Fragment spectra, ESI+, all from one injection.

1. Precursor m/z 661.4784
563.501 100 C36H67O4+ loss of H3PO4
549.489 53 C35H65O4+
564.507 31
565.506 11
351.306 10
251.240 8
550.498 8
325.270 8
566.491 7
352.283 6
313.268 6
659.571 5
239.229 5
658.501 5
379.217 4
254.253 4
561.486 4 C36H65O4+ loss of H5O4P
219.171 4
658.627 4
400.999 4
495.270 4
377.316 4
Result: Ion C36H70O8P+, likely [M+H]+ of C36H69O8P; structure open. Estimated probability 0.98. Retention 10.3 min.

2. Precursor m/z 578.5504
322.311 100 C21H40NO+
323.313 31
340.322 18 C21H42NO2+
282.279 12 C18H36NO+
341.320 5
324.321 4
283.281 4
300.295 3
578.557 3 C37H72NO3+ (precursor)
Result: The ion is C37H72NO3+. Estimated probability 0.99. Retention 10.5 min.

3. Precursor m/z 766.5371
764.611 100
763.606 89
625.522 40
723.503 36
604.535 24
626.530 22
763.509 19
727.442 16
725.538 16
198.973 15
724.486 14
525.022 13
219.219 13
603.540 13
764.556 12
265.242 12
762.487 11
175.016 11 C6H8O4P+
726.552 11
286.207 11
587.323 11
740.966 11
Result: Level 3: PE 38:5 | C43H76NO8P | [M+H]+. Retention 10.7 min.

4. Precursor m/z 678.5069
563.502 100
385.306 66
564.505 33
367.296 26 C19H44O4P+
403.315 23
368.279 22 C21H38NO4+
349.286 22 C19H42O3P+
350.272 14
395.327 14 C21H48O4P+
377.316 10 C21H46O3P+
386.300 9
411.358 9
339.302 8
313.271 7
378.304 7
239.234 7
565.504 7
663.557 6
279.270 5
664.549 5
433.341 5
675.550 4
Result: The ion is C36H73NO8P+. Estimated probability 0.99. Retention 10.7 min.

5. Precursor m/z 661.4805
563.504 100 C36H67O4+ loss of H3PO4
564.502 60
549.483 20
233.226 17 C17H29+
239.237 17 C16H31O+
313.271 13
325.277 12
658.627 11
659.543 10
565.517 10 C36H69O4+ loss of HO4P
369.308 10
351.291 9 C22H39O3+
376.317 9
307.986 9
311.284 9
659.635 8
658.576 8
307.262 7 C20H35O2+
184.947 7 C2H2O8P+
603.566 7
476.127 6
403.363 6
Result: [M+H]+ of PA 33:1, C36H69O8P. Estimated probability 0.93. Retention 10.8 min.

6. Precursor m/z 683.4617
563.501 100 C34H68NaO4+
585.484 47 C36H66NaO4+ loss of H3PO4
564.505 40
385.306 39 C24H42NaO2+
681.578 20
586.486 19
349.284 19
403.319 15
386.308 13
367.294 13
565.517 11
368.283 11
239.238 9 C16H31O+
339.301 9
433.230 7 C19H39NaO7P+
404.319 7
350.275 6
415.221 6 C19H37NaO6P+
355.068 5
411.359 5 C27H48NaO+
663.566 5
587.492 5
Result: [M+Na]+ of PA 33:1, C36H69O8P. Estimated probability 0.92. Retention 12.1 min.

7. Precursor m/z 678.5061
563.502 100
385.305 41
564.501 39 C35H66NO4+
403.317 26
349.285 20 C19H42O3P+
367.299 18
239.237 11 C16H31O+
350.274 9
368.277 9 C21H38NO4+
565.513 8
279.269 8 C19H35O+
313.277 7
339.301 6
433.366 6
377.319 6 C21H46O3P+
395.324 6
378.295 6
251.243 6
664.572 5
577.530 4
404.316 4
676.651 4
Result: The ion is C36H73NO8P+. Estimated probability 0.99. Retention 12.1 min.

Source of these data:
Instrument: maXis
Run type: blank
Method: C18 reversed phase, ESI, maXis Q-TOF
Data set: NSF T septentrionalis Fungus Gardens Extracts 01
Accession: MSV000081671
